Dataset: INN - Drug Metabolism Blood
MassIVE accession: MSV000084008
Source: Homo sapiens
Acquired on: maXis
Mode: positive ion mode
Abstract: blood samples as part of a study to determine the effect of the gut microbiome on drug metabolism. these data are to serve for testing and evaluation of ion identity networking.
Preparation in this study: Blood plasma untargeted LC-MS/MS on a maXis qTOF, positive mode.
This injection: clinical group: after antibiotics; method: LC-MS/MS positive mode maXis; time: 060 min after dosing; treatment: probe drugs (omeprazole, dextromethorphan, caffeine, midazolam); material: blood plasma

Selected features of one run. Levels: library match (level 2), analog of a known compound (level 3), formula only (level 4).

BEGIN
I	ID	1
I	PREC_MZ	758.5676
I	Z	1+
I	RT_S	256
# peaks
(134.995;10)
(184.072;100) C5H15NO4P+
(278.841;6)
(328.910;8)
(390.892;8)
(392.888;6)
(454.475;7)
(455.244;8)
(476.249;7)
(498.228;8)
(506.225;7)
(601.932;6)
(636.872;10)
(670.998;6)
(677.163;10)
(687.110;7)
(691.963;6)
(702.089;9)
(715.046;6)
(746.443;7)
(750.994;6)
(758.567;64) C42H81NO8P+ precursor
END
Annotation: Level 3: PC 34:2 | C42H80NO8P | [M+H]+.

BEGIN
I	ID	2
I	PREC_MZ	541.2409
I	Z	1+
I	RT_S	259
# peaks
(199.022;8)
(347.198;5)
(365.209;52) C22H30NaO3+
(366.211;9)
(367.224;2)
(541.241;100) C28H38NaO9+ precursor
END
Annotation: Likely formula C28H38O9 ([M+Na]+, ion C28H38NaO9+). Confidence 0.96.

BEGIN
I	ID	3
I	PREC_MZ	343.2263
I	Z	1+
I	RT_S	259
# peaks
(81.070;38) C6H9+
(83.087;11) C6H11+
(95.086;24) C7H11+
(97.100;12) C7H13+
(109.101;32) C8H13+
(123.115;34)
(133.027;11) C8H5O2+
(133.067;14)
(135.117;15) C10H15+
(147.081;14) C10H11O+
(149.061;17) C9H9O2+
(149.130;14)
(151.039;71) C8H7O3+
(161.058;23) C10H9O2+
(165.054;26) C9H9O3+
(191.069;15) C11H11O3+
(201.093;16) C13H13O2+
(201.128;12) C14H17O+
(229.125;16) C15H17O2+
(307.205;21) C22H27O+ (loss of 2 H2O)
(325.215;100) C22H29O2+ (loss of H2O)
(343.226;76) C22H31O3+ precursor
END
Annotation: Composition C22H31O3+; not identified further. Confidence 1.00.

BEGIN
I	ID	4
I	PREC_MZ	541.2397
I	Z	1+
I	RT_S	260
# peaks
(151.038;2)
(181.009;2) C6H6NaO5+
(199.021;7) C6H8NaO6+
(235.115;2) C17H15O+
(347.202;3)
(365.209;37) C22H30NaO3+
(366.214;17)
(366.333;2)
(367.208;2)
(541.243;100) C28H38NaO9+ precursor
END
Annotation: Likely formula C28H38O9 ([M+Na]+, ion C28H38NaO9+). Confidence 0.93.

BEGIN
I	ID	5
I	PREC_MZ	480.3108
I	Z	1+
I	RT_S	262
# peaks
(95.086;7) C7H11+
(121.103;11) C9H13+
(229.792;10)
(263.878;10)
(265.256;16)
(283.190;13) C16H27O4+
(334.833;8)
(339.289;100) C21H39O3+
(340.291;34)
(341.305;6) C21H41O3+
(345.144;8)
(379.208;9)
(385.304;7)
(397.274;5)
(411.296;10)
(416.013;16)
(425.001;7)
(442.177;7)
(444.364;13)
(478.267;8)
END
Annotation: lysophosphatidylethanolamine; LPE 18:1; C23H46NO7P; [M+H]+. Double-bond position and branching are not determined.

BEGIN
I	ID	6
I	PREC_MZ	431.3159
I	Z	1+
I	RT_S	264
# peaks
(97.064;7) C6H9O+
(121.102;14) C9H13+
(160.013;4)
(173.134;11) C13H17+
(216.146;4)
(228.144;4)
(243.179;4)
(269.186;6)
(277.208;4)
(293.174;5) C17H25O4+
(299.851;4)
(315.193;4) C20H27O3+
(315.228;4)
(320.053;5)
(337.124;4)
(367.296;8) C26H39O+ (loss of CH2O2 + H2O)
(377.290;4)
(395.293;41) C27H39O2+ (loss of 2 H2O)
(396.294;11)
(396.333;5)
(413.313;19)
(431.314;100) C27H43O4+ precursor
END
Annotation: Composition C27H43O4+; not identified further. Confidence 0.93.

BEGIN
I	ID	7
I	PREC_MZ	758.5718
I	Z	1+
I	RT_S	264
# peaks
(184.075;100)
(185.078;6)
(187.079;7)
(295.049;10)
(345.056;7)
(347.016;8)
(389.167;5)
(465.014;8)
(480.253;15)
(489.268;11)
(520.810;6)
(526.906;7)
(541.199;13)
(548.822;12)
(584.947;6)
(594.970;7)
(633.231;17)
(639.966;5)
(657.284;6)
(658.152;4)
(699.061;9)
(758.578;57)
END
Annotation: [M+H]+ of PC 34:2, C42H80NO8P (rule-based lipid annotation).

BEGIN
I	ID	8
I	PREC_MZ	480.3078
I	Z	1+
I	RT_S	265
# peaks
(124.016;6) C2H7NO3P+
(149.137;9)
(151.148;8) C11H19+
(155.007;6)
(198.052;8) C5H13NO5P+
(216.042;6)
(308.295;15) C20H38NO+
(314.226;5)
(336.776;7)
(339.231;5) C16H36O5P+
(339.289;100) C21H39O3+
(340.237;7)
(340.293;39)
(341.275;8)
(341.415;5)
(347.175;6)
(363.170;5)
(419.255;21) C21H40O6P+ (loss of C2H7NO)
(420.083;11)
(421.347;7)
(462.299;27) C23H45NO6P+ (loss of H2O)
(480.305;54) C23H47NO7P+ precursor
END
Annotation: Fragments are those of a lysophosphatidylethanolamine. Mass fits LPE 18:1, C23H46NO7P, as [M+H]+.

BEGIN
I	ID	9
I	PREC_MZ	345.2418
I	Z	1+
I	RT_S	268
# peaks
(81.072;9) C6H9+
(95.089;9)
(109.101;11) C8H13+
(133.027;35) C8H5O2+
(133.063;10)
(135.121;8)
(150.979;10)
(151.038;100) C8H7O3+
(152.049;11)
(162.998;10)
(165.049;9)
(174.063;28)
(175.073;20) C11H11O2+
(183.121;13)
(193.069;9)
(194.093;11)
(215.105;9) C14H15O2+
(261.152;10)
(327.194;9)
(327.233;76) C22H31O2+ (loss of H2O)
(328.232;21)
(345.239;41) C22H33O3+ precursor
END
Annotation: Likely formula C22H32O3 ([M+H]+, ion C22H33O3+). Confidence 0.91.
Possible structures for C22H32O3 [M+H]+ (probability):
  22% anacardic acid diene, CCCC=CCC=CCCCCCCCc1cccc(O)c1C(=O)O
  4% 2-hydroxy-6-pentadec-8-ynylbenzoic acid, CCCCCCC#CCCCCCCCc1cccc(O)c1C(=O)O
  3% CCCCCC=CCC=CCCCCCc1cccc(O)c1C(=O)O (in silico)
  71% none of these

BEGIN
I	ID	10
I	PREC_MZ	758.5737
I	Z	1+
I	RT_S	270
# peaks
(184.072;100) C5H15NO4P+
(185.072;4)
(552.472;8) C30H67NO5P+
(584.762;5)
(758.574;29) C42H81NO8P+ precursor
END
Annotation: Fragments are those of a phosphatidylcholine. Mass fits PC 34:2, C42H80NO8P, as [M+H]+. Sum composition; the individual chains are not resolved.

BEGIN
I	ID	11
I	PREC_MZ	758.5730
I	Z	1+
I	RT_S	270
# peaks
(184.072;100) C5H15NO4P+
(185.075;9)
(195.118;6) C15H15+
(201.156;5)
(238.910;5)
(315.128;6)
(455.181;5)
(485.185;4)
(665.549;4) C37H78O7P+ (loss of C5H3NO)
(699.212;4)
(708.685;6)
(739.835;4)
(755.717;7)
(758.569;58) C42H81NO8P+ precursor
END
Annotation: Fragments are those of a phosphatidylcholine. Mass fits PC 34:2, C42H80NO8P, as [M+H]+.

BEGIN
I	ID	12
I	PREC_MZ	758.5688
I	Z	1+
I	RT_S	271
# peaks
(125.009;6)
(184.073;100) C5H15NO4P+
(186.072;5)
(186.147;4) C10H20NO2+
(282.125;4)
(319.046;5)
(329.101;6)
(367.078;5)
(379.164;6)
(430.967;4)
(442.749;4)
(485.273;4)
(517.770;5)
(623.061;5)
(633.114;4)
(641.069;5)
(645.184;5)
(735.192;5)
(741.371;4)
(758.577;79) C42H81NO8P+ precursor
END
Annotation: Fragments are those of a phosphatidylcholine. Mass fits PC 34:2, C42H80NO8P, as [M+H]+.

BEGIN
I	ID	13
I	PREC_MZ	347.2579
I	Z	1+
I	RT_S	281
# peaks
(107.048;9) C7H7O+
(111.113;4)
(132.060;5)
(133.029;15) C8H5O2+
(133.062;6)
(133.105;5)
(134.029;5)
(145.063;7) C10H9O+
(147.043;5)
(151.040;100) C8H7O3+
(152.041;7)
(161.061;21) C10H9O2+
(165.052;5)
(173.098;7) C12H13O+
(175.074;24) C11H11O2+
(176.078;5)
(179.067;6)
(193.060;5)
(283.237;4)
(329.251;19) C22H33O2+ (loss of H2O)
(330.248;16)
(347.256;52) C22H35O3+ precursor
END
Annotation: Level 3: C22H34O3 | [M+H]+ | Ginkgolic acid or isomer | CCCCCCC=CCCCCCCCc1cccc(O)c1C(=O)O Chain, branch and double-bond positions are not determined.

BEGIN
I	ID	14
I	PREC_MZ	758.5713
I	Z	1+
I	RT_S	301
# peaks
(184.072;100) C5H15NO4P+
(185.076;7)
(758.572;68) C42H81NO8P+ precursor
END
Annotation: Level 3: PC 34:2 | C42H80NO8P | [M+H]+.

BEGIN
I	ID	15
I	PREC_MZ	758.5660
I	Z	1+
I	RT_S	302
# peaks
(184.073;100) C5H15NO4P+
(185.077;7)
(758.572;53) C42H81NO8P+ precursor
END
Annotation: PC 34:2, C42H80NO8P, [M+H]+; phosphatidylcholine by its class-specific fragments.

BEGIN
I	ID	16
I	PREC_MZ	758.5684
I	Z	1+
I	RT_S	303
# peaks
(184.073;100) C5H15NO4P+
(185.074;6)
(758.569;48) C42H81NO8P+ precursor
END
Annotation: Lipid: PC 34:2 (C42H80NO8P, [M+H]+).

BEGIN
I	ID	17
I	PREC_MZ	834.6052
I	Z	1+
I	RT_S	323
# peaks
(82.947;11)
(111.023;20)
(184.074;100)
(264.966;11)
(310.145;12)
(318.153;17)
(424.290;10)
(439.236;9)
(453.417;10)
(509.327;10) C25H50O8P+
(526.255;9) C26H41NO8P+
(537.278;10)
(624.184;11)
(653.266;9)
(655.391;11)
(663.278;9)
(679.536;11)
(718.735;16)
(742.239;9)
(774.622;9)
(830.574;21)
(834.607;52) C48H85NO8P+ precursor
END
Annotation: Level 3: PC 40:6 | C48H84NO8P | [M+H]+. Sum composition; the individual chains are not resolved.

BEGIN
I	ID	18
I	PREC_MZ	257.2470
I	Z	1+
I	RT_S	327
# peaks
(75.044;7) C3H7O2+
(81.072;7)
(89.060;30)
(95.087;24) C7H11+
(97.065;6) C6H9O+
(97.104;7)
(101.060;11) C5H9O2+
(103.076;14) C5H11O2+
(107.072;9)
(115.069;7)
(117.077;7)
(121.102;7) C9H13+
(123.116;9) C9H15+
(125.096;7) C8H13O+
(125.136;7)
(131.106;17) C7H15O2+
(135.112;6)
(139.115;7)
(164.154;6)
(187.168;13) C11H23O2+ (loss of C5H10)
(237.207;7)
(257.247;100) C16H33O2+ precursor
END
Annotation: Likely formula C16H32O2 ([M+H]+, ion C16H33O2+). Confidence 0.94.
Possible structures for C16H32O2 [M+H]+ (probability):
  34% Methyl pentadecanoate, CCCCCCCCCCCCCCC(=O)OC
  66% none of these

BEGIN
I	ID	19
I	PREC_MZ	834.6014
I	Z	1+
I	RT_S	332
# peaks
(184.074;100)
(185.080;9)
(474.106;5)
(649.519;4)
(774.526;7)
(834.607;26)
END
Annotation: Level 3: PC 40:6 | C48H84NO8P | [M+H]+.

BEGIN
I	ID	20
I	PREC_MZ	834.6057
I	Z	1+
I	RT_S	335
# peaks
(125.002;4)
(138.139;5)
(149.046;6) C5H9O5+
(178.999;5)
(184.072;100) C5H15NO4P+
(185.076;8)
(214.987;4)
(215.108;6) C14H15O2+
(285.006;5)
(381.292;5)
(471.336;6)
(472.924;5)
(474.297;5) C24H45NO6P+
(507.428;8)
(554.189;5)
(558.329;5)
(627.645;4) C44H83O+
(652.100;5)
(702.956;6)
(723.487;5)
(780.578;5)
(834.599;43) C48H85NO8P+ precursor
END
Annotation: [M+H]+ of PC 40:6, C48H84NO8P (rule-based lipid annotation).

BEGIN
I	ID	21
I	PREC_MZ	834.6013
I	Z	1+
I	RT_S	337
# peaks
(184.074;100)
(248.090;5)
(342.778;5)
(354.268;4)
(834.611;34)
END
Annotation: Level 3: PC 40:6 | C48H84NO8P | [M+H]+. Sum composition; the individual chains are not resolved.

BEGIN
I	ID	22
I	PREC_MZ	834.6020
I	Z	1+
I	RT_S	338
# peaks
(180.039;5)
(184.073;100) C5H15NO4P+
(185.076;5)
(343.211;5)
(371.295;4) C25H39O2+
(381.300;4) C23H41O4+
(402.727;4)
(428.303;4)
(476.386;4)
(497.392;6)
(526.387;4)
(599.228;4)
(631.184;6)
(643.133;4)
(648.498;4) C35H71NO7P+
(654.608;4)
(756.652;5)
(780.562;4) C48H79NO5P+ (loss of 3 H2O)
(792.328;4)
(830.561;7)
(832.580;16)
(834.601;69) C48H85NO8P+ precursor
END
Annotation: [M+H]+ of PC 40:6, C48H84NO8P (rule-based lipid annotation). Only the total of carbons and double bonds is known.

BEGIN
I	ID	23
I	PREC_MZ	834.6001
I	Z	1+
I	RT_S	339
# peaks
(184.073;100) C5H15NO4P+
(381.286;4)
(830.573;7)
(832.562;4)
(834.602;51) C48H85NO8P+ precursor
END
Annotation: PC 40:6, C48H84NO8P, [M+H]+; phosphatidylcholine by its class-specific fragments. Only the total of carbons and double bonds is known.

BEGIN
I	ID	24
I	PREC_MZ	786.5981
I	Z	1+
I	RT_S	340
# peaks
(184.073;100) C5H15NO4P+
(185.076;8)
(784.586;26)
(786.603;10) C44H85NO8P+ precursor
END
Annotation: Fragments are those of a phosphatidylcholine. Mass fits PC 36:2, C44H84NO8P, as [M+H]+. Sum composition; the individual chains are not resolved.

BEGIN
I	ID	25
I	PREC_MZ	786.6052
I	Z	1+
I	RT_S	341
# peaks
(184.073;100) C5H15NO4P+
(185.075;6)
(784.585;32)
(786.600;10) C44H85NO8P+ precursor
END
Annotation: Level 3: PC 36:2 | C44H84NO8P | [M+H]+. Sum composition; the individual chains are not resolved.
